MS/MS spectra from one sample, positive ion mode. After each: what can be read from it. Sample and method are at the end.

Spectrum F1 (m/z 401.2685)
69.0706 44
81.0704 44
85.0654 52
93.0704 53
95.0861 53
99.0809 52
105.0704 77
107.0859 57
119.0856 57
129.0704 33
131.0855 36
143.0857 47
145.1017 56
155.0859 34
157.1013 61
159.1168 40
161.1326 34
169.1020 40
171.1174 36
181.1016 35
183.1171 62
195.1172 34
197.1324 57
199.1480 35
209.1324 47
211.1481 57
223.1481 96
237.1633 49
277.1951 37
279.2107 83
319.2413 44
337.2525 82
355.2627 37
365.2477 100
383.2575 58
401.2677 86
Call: The ion is C25H37O4+. (p = 0.99). CE 27.5.
Peak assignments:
69.0706 C5H9+
81.0704 C6H9+
85.0654 C5H9O+
93.0704 C7H9+
95.0861 C7H11+
99.0809 C6H11O+
105.0704 C8H9+
107.0859 C8H11+
119.0856 C9H11+
129.0704 C10H9+
131.0855 C10H11+
143.0857 C11H11+
145.1017 C11H13+
155.0859 C12H11+
157.1013 C12H13+
159.1168 C12H15+
161.1326 C12H17+
169.1020 C13H13+
171.1174 C13H15+
181.1016 C14H13+
183.1171 C14H15+
195.1172 C15H15+
197.1324 C15H17+
199.1480 C15H19+
209.1324 C16H17+
211.1481 C16H19+
223.1481 C17H19+
237.1633 C18H21+
279.2107 C21H27+
337.2525 C24H33O+ (CH2O2 + H2O lost)
355.2627 C24H35O2+ (CH2O2 lost)
365.2477 C25H33O2+ (2 H2O lost)
383.2575 C25H35O3+ (H2O lost)
401.2677 precursor

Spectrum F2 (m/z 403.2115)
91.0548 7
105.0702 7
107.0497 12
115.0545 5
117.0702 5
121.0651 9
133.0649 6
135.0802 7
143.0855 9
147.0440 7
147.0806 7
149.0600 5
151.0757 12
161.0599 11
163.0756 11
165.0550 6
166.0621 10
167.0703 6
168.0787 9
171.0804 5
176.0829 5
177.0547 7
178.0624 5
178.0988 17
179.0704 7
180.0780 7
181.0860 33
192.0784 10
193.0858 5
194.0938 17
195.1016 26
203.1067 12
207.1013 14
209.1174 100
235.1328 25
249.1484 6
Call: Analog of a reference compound (C=CCc1ccc(OC(C)Cc2cc(OC)c(OC)c(OC)c2)c(OC)c1); mass difference +30.0106, +CH2O. So [M+H]+ of C23H30O6. The scaffold is a hypothesis. CE 27.5.
Peak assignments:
91.0548 C7H7+
105.0702 C8H9+
107.0497 C7H7O+
117.0702 C9H9+
121.0651 C8H9O+
133.0649 C9H9O+
135.0802 C9H11O+
147.0440 C9H7O2+
147.0806 C10H11O+
149.0600 C9H9O2+
151.0757 C9H11O2+
161.0599 C10H9O2+
163.0756 C10H11O2+
165.0550 C9H9O3+
167.0703 C9H11O3+
177.0547 C10H9O3+
178.0988 C11H14O2+•
179.0704 C10H11O3+
181.0860 C10H13O3+
193.0858 C11H13O3+
194.0938 C11H14O3+•
195.1016 C11H15O3+
207.1013 C12H15O3+
209.1174 C12H17O3+

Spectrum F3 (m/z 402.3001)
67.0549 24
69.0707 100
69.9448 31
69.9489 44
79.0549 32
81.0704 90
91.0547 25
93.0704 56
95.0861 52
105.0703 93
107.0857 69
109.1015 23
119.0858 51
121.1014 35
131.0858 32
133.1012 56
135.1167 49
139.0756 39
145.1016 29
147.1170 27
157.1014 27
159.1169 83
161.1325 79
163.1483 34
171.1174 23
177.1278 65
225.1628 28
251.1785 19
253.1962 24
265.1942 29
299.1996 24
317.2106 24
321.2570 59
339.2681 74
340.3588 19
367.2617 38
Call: The ion is C25H40NO3+. (p = 1.00). CE 27.5.
Peak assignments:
67.0549 C5H7+
69.0707 C5H9+
79.0549 C6H7+
81.0704 C6H9+
91.0547 C7H7+
93.0704 C7H9+
95.0861 C7H11+
105.0703 C8H9+
107.0857 C8H11+
109.1015 C8H13+
119.0858 C9H11+
121.1014 C9H13+
131.0858 C10H11+
133.1012 C10H13+
135.1167 C10H15+
139.0756 C8H11O2+
145.1016 C11H13+
147.1170 C11H15+
157.1014 C12H13+
159.1169 C12H15+
161.1325 C12H17+
163.1483 C12H19+
171.1174 C13H15+
177.1278 C12H17O+
253.1962 C19H25+
317.2106 C20H29O3+ (C5H11N lost)
339.2681 C24H35O+ (CH5NO2 lost)

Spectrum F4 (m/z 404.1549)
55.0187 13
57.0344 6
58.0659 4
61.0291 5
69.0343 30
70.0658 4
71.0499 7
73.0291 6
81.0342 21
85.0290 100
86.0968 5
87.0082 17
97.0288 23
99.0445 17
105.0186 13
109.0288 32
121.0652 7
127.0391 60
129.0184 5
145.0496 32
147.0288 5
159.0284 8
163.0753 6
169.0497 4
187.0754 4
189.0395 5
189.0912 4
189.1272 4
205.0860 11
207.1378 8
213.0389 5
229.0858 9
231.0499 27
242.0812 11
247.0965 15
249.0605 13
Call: C17H26NO10+; most likely C17H22O10 as [M+NH4]+. No structure assigned. (p = 0.98). CE 27.5.
Ranked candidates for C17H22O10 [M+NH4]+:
O=C(O)CC(=O)OCC1OC(OCCc2ccc(O)cc2)C(O)C(O)C1O, p=15%
O=C(O)CC(=O)OCC1OC(Oc2ccc(CCO)cc2)C(O)C(O)C1O (in silico), p=5%
something else, p=80%
Peak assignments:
55.0187 C3H3O+
57.0344 C3H5O+
61.0291 C2H5O2+
69.0343 C4H5O+
71.0499 C4H7O+
73.0291 C3H5O2+
81.0342 C5H5O+
85.0290 C4H5O2+
87.0082 C3H3O3+
97.0288 C5H5O2+
99.0445 C5H7O2+
105.0186 C3H5O4+
109.0288 C6H5O2+
121.0652 C8H9O+
127.0391 C6H7O3+
129.0184 C5H5O4+
145.0496 C6H9O4+
147.0288 C5H7O5+
159.0284 C6H7O5+
163.0753 C10H11O2+
169.0497 C8H9O4+
187.0754 C12H11O2+
189.0395 C7H9O6+
205.0860 C12H13O3+
207.1378 C13H19O2+
213.0389 C9H9O6+
229.0858 C14H13O3+
231.0499 C9H11O7+
242.0812 C14H12NO3+
247.0965 C14H15O4+
249.0605 C9H13O8+

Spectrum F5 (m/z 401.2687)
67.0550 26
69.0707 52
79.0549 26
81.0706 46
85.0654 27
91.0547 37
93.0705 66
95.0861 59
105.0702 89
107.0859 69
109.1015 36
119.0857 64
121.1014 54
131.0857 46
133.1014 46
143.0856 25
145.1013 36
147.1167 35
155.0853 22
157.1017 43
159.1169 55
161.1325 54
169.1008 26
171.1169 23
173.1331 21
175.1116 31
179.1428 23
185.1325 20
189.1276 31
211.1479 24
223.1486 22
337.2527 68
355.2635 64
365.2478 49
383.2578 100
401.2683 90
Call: Level 3: related to the [M+H-H2O]+ ion of 9-acetyl-17-hydroxy-10,14-dimethyl-20-oxahexacyclo[11.9.0.0<2,10>.0<4,9>.0<14, 19>.0<19,21>]docosane, CC(=O)C12CCCCC1CC1C3CC4OC45CC(O)CCC5(C)C3CCC12C, with +O2 (+31.9898 Da). That gives C25H37O4+. The formula is firmer than the structure. CE 27.5.
Peak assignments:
67.0550 C5H7+
79.0549 C6H7+
81.0706 C6H9+
91.0547 C7H7+
93.0705 C7H9+
95.0861 C7H11+
105.0702 C8H9+
107.0859 C8H11+
109.1015 C8H13+
119.0857 C9H11+
121.1014 C9H13+
131.0857 C10H11+
133.1014 C10H13+
143.0856 C11H11+
145.1013 C11H13+
147.1167 C11H15+
157.1017 C12H13+
159.1169 C12H15+
161.1325 C12H17+
169.1008 C13H13+
171.1169 C13H15+
173.1331 C13H17+
185.1325 C14H17+
189.1276 C13H17O+
211.1479 C16H19+
223.1486 C17H19+
365.2478 C25H33O2+ (2 H2O lost)
383.2578 C25H35O3+ (H2O lost)
401.2683 precursor

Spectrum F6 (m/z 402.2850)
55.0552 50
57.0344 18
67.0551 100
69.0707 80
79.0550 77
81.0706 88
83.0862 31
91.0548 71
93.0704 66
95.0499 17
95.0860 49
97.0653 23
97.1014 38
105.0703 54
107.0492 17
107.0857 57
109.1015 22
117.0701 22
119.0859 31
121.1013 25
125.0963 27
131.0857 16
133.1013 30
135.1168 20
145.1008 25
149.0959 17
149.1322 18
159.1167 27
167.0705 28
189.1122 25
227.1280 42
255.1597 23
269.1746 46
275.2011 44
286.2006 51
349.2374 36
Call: The ion is C21H40NO6+. (p = 1.00). CE 27.5.
Peak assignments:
55.0552 C4H7+
57.0344 C3H5O+
67.0551 C5H7+
69.0707 C5H9+
79.0550 C6H7+
81.0706 C6H9+
83.0862 C6H11+
91.0548 C7H7+
93.0704 C7H9+
95.0499 C6H7O+
95.0860 C7H11+
97.0653 C6H9O+
97.1014 C7H13+
105.0703 C8H9+
107.0492 C7H7O+
107.0857 C8H11+
109.1015 C8H13+
117.0701 C9H9+
119.0859 C9H11+
121.1013 C9H13+
125.0963 C8H13O+
131.0857 C10H11+
133.1013 C10H13+
135.1168 C10H15+
145.1008 C11H13+
149.0959 C10H13O+
149.1322 C11H17+
159.1167 C12H15+
167.0705 C9H11O3+
189.1122 C9H17O4+
227.1280 C12H19O4+
255.1597 C14H23O4+
269.1746 C15H25O4+
275.2011 C18H27O2+
286.2006 C15H28NO4+
349.2374 C21H33O4+ (2 H2O + NH3 lost)

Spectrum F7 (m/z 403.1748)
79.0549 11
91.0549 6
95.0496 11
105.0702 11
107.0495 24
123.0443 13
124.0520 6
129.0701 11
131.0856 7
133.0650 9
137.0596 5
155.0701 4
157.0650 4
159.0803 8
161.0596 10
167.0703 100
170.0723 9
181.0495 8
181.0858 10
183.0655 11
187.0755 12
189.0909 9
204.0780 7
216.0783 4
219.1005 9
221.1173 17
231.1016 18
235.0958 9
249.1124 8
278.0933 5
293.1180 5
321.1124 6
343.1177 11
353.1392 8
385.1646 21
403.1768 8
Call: C22H27O7+; most likely C22H26O7 as [M+H]+. No structure assigned. (p = 0.81). CE 27.5.
Peak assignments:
79.0549 C6H7+
91.0549 C7H7+
95.0496 C6H7O+
105.0702 C8H9+
107.0495 C7H7O+
123.0443 C7H7O2+
129.0701 C10H9+
131.0856 C10H11+
133.0650 C9H9O+
137.0596 C8H9O2+
155.0701 C8H11O3+
157.0650 C11H9O+
159.0803 C11H11O+
161.0596 C10H9O2+
167.0703 C9H11O3+
181.0495 C9H9O4+
181.0858 C10H13O3+
183.0655 C9H11O4+
187.0755 C12H11O2+
189.0909 C12H13O2+
221.1173 C13H17O3+
231.1016 C14H15O3+
235.0958 C13H15O4+
249.1124 C14H17O4+
293.1180 C19H17O3+
321.1124 C20H17O4+ (C2H10O3 lost)
343.1177 C19H19O6+ (C3H8O lost)
353.1392 C21H21O5+ (CH6O2 lost)
385.1646 C22H25O6+ (H2O lost)
403.1768 precursor

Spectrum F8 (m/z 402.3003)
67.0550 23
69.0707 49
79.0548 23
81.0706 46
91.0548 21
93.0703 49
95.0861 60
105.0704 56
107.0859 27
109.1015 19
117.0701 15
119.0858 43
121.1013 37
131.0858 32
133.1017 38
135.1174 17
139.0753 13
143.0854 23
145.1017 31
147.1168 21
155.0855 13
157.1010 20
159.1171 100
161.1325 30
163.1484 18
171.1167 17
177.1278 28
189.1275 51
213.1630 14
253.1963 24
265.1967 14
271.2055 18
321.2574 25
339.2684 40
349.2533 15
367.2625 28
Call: The ion is C25H40NO3+. (p = 1.00). CE 27.5.
Peak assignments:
67.0550 C5H7+
69.0707 C5H9+
79.0548 C6H7+
81.0706 C6H9+
91.0548 C7H7+
93.0703 C7H9+
95.0861 C7H11+
105.0704 C8H9+
107.0859 C8H11+
109.1015 C8H13+
117.0701 C9H9+
119.0858 C9H11+
121.1013 C9H13+
131.0858 C10H11+
133.1017 C10H13+
135.1174 C10H15+
139.0753 C8H11O2+
143.0854 C11H11+
145.1017 C11H13+
147.1168 C11H15+
155.0855 C12H11+
157.1010 C12H13+
159.1171 C12H15+
161.1325 C12H17+
163.1484 C12H19+
171.1167 C13H15+
177.1278 C12H17O+
189.1275 C13H17O+
253.1963 C19H25+
271.2055 C19H27O+
321.2574 C24H33+ (CH7NO3 lost)
339.2684 C24H35O+ (CH5NO2 lost)
349.2533 C25H33O+ (2 H2O + NH3 lost)
367.2625 C25H35O2+ (H2O + NH3 lost)

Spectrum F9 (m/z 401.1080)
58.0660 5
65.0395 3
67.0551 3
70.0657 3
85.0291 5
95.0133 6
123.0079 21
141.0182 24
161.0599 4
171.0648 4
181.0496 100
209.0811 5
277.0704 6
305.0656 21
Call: C17H21O11+; most likely C17H20O11 as [M+H]+. No structure assigned. (p = 0.94). CE 27.5.
Peak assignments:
85.0291 C4H5O2+
95.0133 C5H3O2+
141.0182 C6H5O4+
171.0648 C8H11O4+
181.0496 C9H9O4+
209.0811 C11H13O4+
277.0704 C14H13O6+
305.0656 C15H13O7+ (C2H8O4 lost)

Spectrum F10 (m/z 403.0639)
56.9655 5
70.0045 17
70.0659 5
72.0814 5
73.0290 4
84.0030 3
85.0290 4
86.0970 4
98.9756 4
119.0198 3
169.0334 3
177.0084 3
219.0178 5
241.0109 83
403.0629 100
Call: Unknown. CE 27.5.

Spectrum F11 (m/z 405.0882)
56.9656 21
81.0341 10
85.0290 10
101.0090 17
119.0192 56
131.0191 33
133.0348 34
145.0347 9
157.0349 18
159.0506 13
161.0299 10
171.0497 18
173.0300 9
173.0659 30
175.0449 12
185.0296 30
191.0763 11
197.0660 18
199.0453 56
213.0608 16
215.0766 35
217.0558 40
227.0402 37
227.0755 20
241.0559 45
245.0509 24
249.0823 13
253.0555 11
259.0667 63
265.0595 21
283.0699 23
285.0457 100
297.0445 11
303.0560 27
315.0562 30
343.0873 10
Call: No annotation. CE 27.5.

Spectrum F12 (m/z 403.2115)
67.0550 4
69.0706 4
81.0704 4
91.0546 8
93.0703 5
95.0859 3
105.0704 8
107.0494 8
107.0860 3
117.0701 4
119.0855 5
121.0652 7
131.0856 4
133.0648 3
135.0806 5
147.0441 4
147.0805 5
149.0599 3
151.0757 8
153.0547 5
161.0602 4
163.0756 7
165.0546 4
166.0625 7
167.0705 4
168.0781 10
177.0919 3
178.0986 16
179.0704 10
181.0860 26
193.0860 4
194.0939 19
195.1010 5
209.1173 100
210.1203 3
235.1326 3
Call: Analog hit: 3-methoxy-4-[1-(3,4,5-trimethoxyphenyl)propan-2-yloxy]benzaldehyde | COc1cc(C=O)ccc1OC(C)Cc1cc(OC)c(OC)c(OC)c1 | [M+H]+ | delta +42.0470 | +C3H6. Ion C23H31O6+, neutral C23H30O6. The link is tentative. CE 27.5.
Peak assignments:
91.0546 C7H7+
105.0704 C8H9+
107.0494 C7H7O+
107.0860 C8H11+
117.0701 C9H9+
119.0855 C9H11+
121.0652 C8H9O+
133.0648 C9H9O+
135.0806 C9H11O+
147.0441 C9H7O2+
147.0805 C10H11O+
149.0599 C9H9O2+
151.0757 C9H11O2+
153.0547 C8H9O3+
161.0602 C10H9O2+
163.0756 C10H11O2+
165.0546 C9H9O3+
177.0919 C11H13O2+
178.0986 C11H14O2+•
179.0704 C10H11O3+
181.0860 C10H13O3+
193.0860 C11H13O3+
194.0939 C11H14O3+•
195.1010 C11H15O3+
209.1173 C12H17O3+

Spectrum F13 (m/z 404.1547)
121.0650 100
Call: C17H26NO10+; most likely C17H22O10 as [M+NH4]+. No structure assigned. (p = 0.79). CE 27.5.
Ranked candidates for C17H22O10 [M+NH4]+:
COc1ccccc1COC1OC(COC(=O)CC(=O)O)C(O)C(O)C1O (in silico), p=17%
something else, p=83%
Peak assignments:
121.0650 C8H9O+

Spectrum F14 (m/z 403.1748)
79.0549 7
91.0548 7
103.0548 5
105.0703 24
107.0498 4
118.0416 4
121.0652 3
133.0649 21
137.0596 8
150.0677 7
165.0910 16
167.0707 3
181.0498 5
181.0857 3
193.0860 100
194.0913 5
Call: The ion is C22H27O7+. (p = 1.00). CE 27.5.
Peak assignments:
79.0549 C6H7+
91.0548 C7H7+
103.0548 C8H7+
105.0703 C8H9+
133.0649 C9H9O+
137.0596 C8H9O2+
165.0910 C10H13O2+
181.0498 C9H9O4+
193.0860 C11H13O3+

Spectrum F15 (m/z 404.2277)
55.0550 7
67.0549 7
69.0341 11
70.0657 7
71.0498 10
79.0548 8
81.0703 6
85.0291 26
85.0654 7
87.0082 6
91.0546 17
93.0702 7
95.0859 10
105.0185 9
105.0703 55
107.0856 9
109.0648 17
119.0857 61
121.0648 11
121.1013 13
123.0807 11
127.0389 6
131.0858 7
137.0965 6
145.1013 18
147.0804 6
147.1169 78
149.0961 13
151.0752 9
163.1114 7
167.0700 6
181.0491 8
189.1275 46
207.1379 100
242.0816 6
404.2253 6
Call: The ion is C19H34NO8+. (p = 1.00). CE 27.5.
Peak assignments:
55.0550 C4H7+
67.0549 C5H7+
69.0341 C4H5O+
71.0498 C4H7O+
79.0548 C6H7+
81.0703 C6H9+
85.0291 C4H5O2+
85.0654 C5H9O+
87.0082 C3H3O3+
91.0546 C7H7+
93.0702 C7H9+
95.0859 C7H11+
105.0185 C3H5O4+
105.0703 C8H9+
107.0856 C8H11+
109.0648 C7H9O+
119.0857 C9H11+
121.0648 C8H9O+
121.1013 C9H13+
123.0807 C8H11O+
127.0389 C6H7O3+
131.0858 C10H11+
137.0965 C9H13O+
145.1013 C11H13+
147.0804 C10H11O+
147.1169 C11H15+
149.0961 C10H13O+
151.0752 C9H11O2+
163.1114 C11H15O+
167.0700 C9H11O3+
181.0491 C9H9O4+
189.1275 C13H17O+
207.1379 C13H19O2+
404.2253 precursor

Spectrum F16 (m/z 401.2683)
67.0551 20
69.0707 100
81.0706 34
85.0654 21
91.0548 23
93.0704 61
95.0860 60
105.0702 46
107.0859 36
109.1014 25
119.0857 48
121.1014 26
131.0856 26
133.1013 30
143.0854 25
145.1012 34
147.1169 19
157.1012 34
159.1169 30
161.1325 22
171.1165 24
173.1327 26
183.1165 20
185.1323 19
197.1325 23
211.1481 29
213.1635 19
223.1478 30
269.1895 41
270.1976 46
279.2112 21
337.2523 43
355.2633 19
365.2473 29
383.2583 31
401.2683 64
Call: The ion is C25H37O4+. (p = 1.00). CE 27.5.
Peak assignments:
67.0551 C5H7+
69.0707 C5H9+
81.0706 C6H9+
85.0654 C5H9O+
91.0548 C7H7+
93.0704 C7H9+
95.0860 C7H11+
105.0702 C8H9+
107.0859 C8H11+
109.1014 C8H13+
119.0857 C9H11+
121.1014 C9H13+
131.0856 C10H11+
133.1013 C10H13+
143.0854 C11H11+
145.1012 C11H13+
147.1169 C11H15+
157.1012 C12H13+
159.1169 C12H15+
161.1325 C12H17+
171.1165 C13H15+
173.1327 C13H17+
183.1165 C14H15+
185.1323 C14H17+
197.1325 C15H17+
211.1481 C16H19+
213.1635 C16H21+
223.1478 C17H19+
269.1895 C19H25O+
270.1976 C19H26O+•
279.2112 C21H27+
337.2523 C24H33O+ (CH2O2 + H2O lost)
355.2633 C24H35O2+ (CH2O2 lost)
365.2473 C25H33O2+ (2 H2O lost)
383.2583 C25H35O3+ (H2O lost)
401.2683 precursor

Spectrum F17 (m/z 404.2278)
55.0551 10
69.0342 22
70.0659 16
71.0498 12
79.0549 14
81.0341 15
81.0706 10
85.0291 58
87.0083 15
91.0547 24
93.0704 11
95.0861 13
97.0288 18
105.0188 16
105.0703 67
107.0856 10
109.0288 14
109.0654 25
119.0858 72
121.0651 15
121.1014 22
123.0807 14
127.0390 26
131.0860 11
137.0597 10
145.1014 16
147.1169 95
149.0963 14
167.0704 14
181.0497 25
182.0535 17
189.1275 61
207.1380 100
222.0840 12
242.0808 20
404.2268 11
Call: C19H34NO8+; most likely C19H30O8 as [M+NH4]+. No structure assigned. (p = 0.96). CE 27.5.
Peak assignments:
55.0551 C4H7+
69.0342 C4H5O+
71.0498 C4H7O+
79.0549 C6H7+
81.0341 C5H5O+
81.0706 C6H9+
85.0291 C4H5O2+
87.0083 C3H3O3+
91.0547 C7H7+
93.0704 C7H9+
95.0861 C7H11+
97.0288 C5H5O2+
105.0188 C3H5O4+
105.0703 C8H9+
107.0856 C8H11+
109.0288 C6H5O2+
109.0654 C7H9O+
119.0858 C9H11+
121.0651 C8H9O+
121.1014 C9H13+
123.0807 C8H11O+
127.0390 C6H7O3+
131.0860 C10H11+
137.0597 C8H9O2+
145.1014 C11H13+
147.1169 C11H15+
149.0963 C10H13O+
167.0704 C9H11O3+
181.0497 C9H9O4+
189.1275 C13H17O+
207.1380 C13H19O2+
404.2268 precursor

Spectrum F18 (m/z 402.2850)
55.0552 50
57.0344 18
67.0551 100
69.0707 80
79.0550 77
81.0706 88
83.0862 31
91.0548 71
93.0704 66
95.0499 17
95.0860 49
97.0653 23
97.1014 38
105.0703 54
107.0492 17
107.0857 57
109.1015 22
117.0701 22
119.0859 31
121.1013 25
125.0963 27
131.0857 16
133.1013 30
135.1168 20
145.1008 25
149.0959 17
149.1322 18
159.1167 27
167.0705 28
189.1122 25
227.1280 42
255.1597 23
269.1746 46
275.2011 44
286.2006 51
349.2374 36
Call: The ion is C21H40NO6+. (p = 1.00). CE 27.5.
Peak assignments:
55.0552 C4H7+
57.0344 C3H5O+
67.0551 C5H7+
69.0707 C5H9+
79.0550 C6H7+
81.0706 C6H9+
83.0862 C6H11+
91.0548 C7H7+
93.0704 C7H9+
95.0499 C6H7O+
95.0860 C7H11+
97.0653 C6H9O+
97.1014 C7H13+
105.0703 C8H9+
107.0492 C7H7O+
107.0857 C8H11+
109.1015 C8H13+
117.0701 C9H9+
119.0859 C9H11+
121.1013 C9H13+
125.0963 C8H13O+
131.0857 C10H11+
133.1013 C10H13+
135.1168 C10H15+
145.1008 C11H13+
149.0959 C10H13O+
149.1322 C11H17+
159.1167 C12H15+
167.0705 C9H11O3+
189.1122 C9H17O4+
227.1280 C12H19O4+
255.1597 C14H23O4+
269.1746 C15H25O4+
275.2011 C18H27O2+
286.2006 C15H28NO4+
349.2374 C21H33O4+ (2 H2O + NH3 lost)

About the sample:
Source given for the study: Liriodendron chinense
MS platform: Q Exactive
Study: Reference metabolome of Liriodendron chinense, several tissues, redundant spectra removed
